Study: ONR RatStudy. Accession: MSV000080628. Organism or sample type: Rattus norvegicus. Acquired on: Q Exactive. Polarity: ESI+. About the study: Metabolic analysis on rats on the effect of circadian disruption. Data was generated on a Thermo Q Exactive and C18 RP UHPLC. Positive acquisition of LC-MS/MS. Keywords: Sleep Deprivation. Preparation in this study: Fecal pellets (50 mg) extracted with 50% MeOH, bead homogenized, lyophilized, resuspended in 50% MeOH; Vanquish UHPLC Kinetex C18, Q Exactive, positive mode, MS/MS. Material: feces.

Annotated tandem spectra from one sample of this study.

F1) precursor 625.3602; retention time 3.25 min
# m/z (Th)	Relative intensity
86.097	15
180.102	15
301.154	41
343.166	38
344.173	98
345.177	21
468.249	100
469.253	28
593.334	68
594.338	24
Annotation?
Ion C34H49N4O7+, likely [M+H]+ of C34H48N4O7; structure open. Likely class: Tetrapyrroles and derivatives.
Peaks: m/z 86.097 C5H12N+ | m/z 180.102 C10H14NO2+ | m/z 301.154 C17H21N2O3+ | m/z 343.166 C19H23N2O4+ | m/z 344.173 C19H24N2O4+• | m/z 468.249 C26H34N3O5+ | m/z 593.334 C33H45N4O6+ (loss of CH4O)

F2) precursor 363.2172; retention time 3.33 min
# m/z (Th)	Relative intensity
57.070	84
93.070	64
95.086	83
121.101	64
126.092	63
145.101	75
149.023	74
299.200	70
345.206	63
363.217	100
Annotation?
Composition C21H31O5+; not identified further.
Peaks: m/z 57.070 C4H9+ | m/z 93.070 C7H9+ | m/z 95.086 C7H11+ | m/z 121.101 C9H13+ | m/z 145.101 C11H13+ | m/z 149.023 C8H5O3+ | m/z 299.200 C20H27O2+ (loss of CH2O2 + H2O) | m/z 345.206 C21H29O4+ (loss of H2O) | m/z 363.217 C21H31O5+ (precursor)

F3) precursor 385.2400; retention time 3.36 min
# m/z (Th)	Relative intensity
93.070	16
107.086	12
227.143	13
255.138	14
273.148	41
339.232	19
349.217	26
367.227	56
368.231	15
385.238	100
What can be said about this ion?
Composition C24H33O4+; not identified further. Likely class: Steroids and steroid derivatives.
Peaks: m/z 93.070 C7H9+ | m/z 107.086 C8H11+ | m/z 227.143 C16H19O+ | m/z 255.138 C17H19O2+ | m/z 273.148 C17H21O3+ | m/z 339.232 C23H31O2+ (loss of CH2O2) | m/z 349.217 C24H29O2+ (loss of 2 H2O) | m/z 367.227 C24H31O3+ (loss of H2O) | m/z 385.238 C24H33O4+ (precursor)

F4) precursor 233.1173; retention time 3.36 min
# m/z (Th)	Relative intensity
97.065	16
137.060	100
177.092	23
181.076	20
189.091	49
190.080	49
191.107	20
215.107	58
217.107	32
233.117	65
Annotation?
Composition C14H17O3+; not identified further.
Ranked candidates for C14H18O4 [M+H-H2O]+: delta-CEHC, Cc1cc(O)cc2c1OC(C)(CCC(=O)O)CC2: 0.15 | none of these: 0.85
Peaks: m/z 97.065 C6H9O+ | m/z 137.060 C8H9O2+ (loss of C6H8O) | m/z 177.092 C11H13O2+ (loss of C3H4O) | m/z 189.091 C12H13O2+ (loss of C2H4O) | m/z 191.107 C12H15O2+ (loss of C2H2O) | m/z 215.107 C14H15O2+ (loss of H2O) | m/z 233.117 C14H17O3+ (precursor)

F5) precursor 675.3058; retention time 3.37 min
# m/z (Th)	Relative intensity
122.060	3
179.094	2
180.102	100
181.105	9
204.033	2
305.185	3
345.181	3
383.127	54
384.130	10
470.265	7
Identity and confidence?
Not annotated.

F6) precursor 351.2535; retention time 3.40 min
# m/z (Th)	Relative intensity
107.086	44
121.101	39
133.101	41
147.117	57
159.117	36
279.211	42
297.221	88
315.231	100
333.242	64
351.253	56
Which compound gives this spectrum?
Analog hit: aphidicolin | CC1(CO)C(O)CCC2(C)C1CCC1CC3CC12CCC3(O)CO | [M+H-H2O]+ | delta +30.0106 | +CH2O. 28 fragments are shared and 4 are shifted. Ion formula C21H35O4+. The formula is firmer than the structure.
Peaks: m/z 107.086 C8H11+ | m/z 121.101 C9H13+ | m/z 133.101 C10H13+ | m/z 147.117 C11H15+ | m/z 159.117 C12H15+ | m/z 297.221 C21H29O+ (loss of 3 H2O) | m/z 315.231 C21H31O2+ (loss of 2 H2O) | m/z 333.242 C21H33O3+ (loss of H2O) | m/z 351.253 C21H35O4+ (precursor)

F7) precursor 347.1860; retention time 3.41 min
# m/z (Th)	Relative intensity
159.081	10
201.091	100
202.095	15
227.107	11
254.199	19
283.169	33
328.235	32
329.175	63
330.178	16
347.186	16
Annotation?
Ion C20H27O5+, likely [M+H]+ of C20H26O5; structure open. Likely class: Prenol lipids.
Ranked candidates for C20H26O5 [M+H]+: CC(O)(CO)c1ccc2c(c1)C(=O)CC1C(C)(C(=O)O)CCCC21C: 0.44 | none of these: 0.56
Peaks: m/z 159.081 C11H11O+ | m/z 201.091 C13H13O2+ | m/z 227.107 C15H15O2+ | m/z 283.169 C19H23O2+ (loss of CH2O2 + H2O) | m/z 329.175 C20H25O4+ (loss of H2O) | m/z 347.186 C20H27O5+ (precursor)

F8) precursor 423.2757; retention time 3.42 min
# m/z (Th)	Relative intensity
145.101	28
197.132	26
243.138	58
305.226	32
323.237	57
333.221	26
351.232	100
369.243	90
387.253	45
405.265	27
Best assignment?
Ion C24H39O6+, likely [M+H]+ of C24H38O6; structure open. Likely class: Steroids and steroid derivatives.
Ranked candidates for C24H38O6 [M+H]+: CC(CCC(=O)O)C1CCC2C3C(=O)C(O)C4CC(O)CCC4(C)C3CC(O)C12C: 0.09 | CC(CCC(=O)O)C1CCC2C3C(O)CC4CC(O)CCC4(C)C3C(=O)C(O)C12C: 0.08 | none of these: 0.83
Peaks: m/z 145.101 C11H13+ | m/z 197.132 C15H17+ | m/z 305.226 C23H29+ | m/z 323.237 C23H31O+ | m/z 333.221 C24H29O+ (loss of H10O5) | m/z 351.232 C24H31O2+ (loss of H8O4) | m/z 369.243 C24H33O3+ (loss of 3 H2O) | m/z 387.253 C24H35O4+ (loss of 2 H2O) | m/z 405.265 C24H37O5+ (loss of H2O)

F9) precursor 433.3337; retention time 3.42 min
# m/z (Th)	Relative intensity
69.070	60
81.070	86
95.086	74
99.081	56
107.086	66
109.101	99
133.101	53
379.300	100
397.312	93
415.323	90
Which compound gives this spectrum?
Composition C27H45O4+; not identified further. Likely class: Steroids and steroid derivatives.
Peaks: m/z 69.070 C5H9+ | m/z 81.070 C6H9+ | m/z 95.086 C7H11+ | m/z 99.081 C6H11O+ | m/z 107.086 C8H11+ | m/z 109.101 C8H13+ | m/z 133.101 C10H13+ | m/z 379.300 C27H39O+ (loss of 3 H2O) | m/z 397.312 C27H41O2+ (loss of 2 H2O) | m/z 415.323 C27H43O3+ (loss of H2O)

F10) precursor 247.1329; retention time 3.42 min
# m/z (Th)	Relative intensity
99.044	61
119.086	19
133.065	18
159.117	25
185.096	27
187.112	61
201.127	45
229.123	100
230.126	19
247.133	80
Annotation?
Composition C15H19O3+; not identified further.
Peaks: m/z 99.044 C5H7O2+ | m/z 119.086 C9H11+ | m/z 133.065 C9H9O+ | m/z 159.117 C12H15+ (loss of C3H4O3) | m/z 185.096 C13H13O+ (loss of C2H6O2) | m/z 187.112 C13H15O+ (loss of C2H4O2) | m/z 201.127 C14H17O+ (loss of CH2O2) | m/z 229.123 C15H17O2+ (loss of H2O) | m/z 247.133 C15H19O3+ (precursor)

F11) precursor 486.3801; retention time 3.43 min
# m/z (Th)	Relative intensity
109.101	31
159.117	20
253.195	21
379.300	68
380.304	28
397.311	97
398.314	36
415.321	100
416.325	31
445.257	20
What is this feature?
Ion C27H52NO6+, likely [M+NH4]+ of C27H48O6; structure open. Likely class: Steroids and steroid derivatives.
Peaks: m/z 109.101 C8H13+ | m/z 159.117 C12H15+ | m/z 253.195 C19H25+ | m/z 397.311 C27H41O2+ (loss of H11NO4) | m/z 415.321 C27H43O3+ (loss of H9NO3)

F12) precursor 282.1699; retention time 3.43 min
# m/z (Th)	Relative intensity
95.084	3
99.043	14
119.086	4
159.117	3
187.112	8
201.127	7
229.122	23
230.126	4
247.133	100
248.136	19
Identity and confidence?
Ion C15H24NO4+, likely [M+NH4]+ of C15H20O4; structure open.
Peaks: m/z 187.112 C13H15O+ (loss of C2H9NO3) | m/z 201.127 C14H17O+ (loss of CH7NO3) | m/z 229.122 C15H17O2+ (loss of 2 H2O + NH3) | m/z 247.133 C15H19O3+ (loss of H2O + NH3)
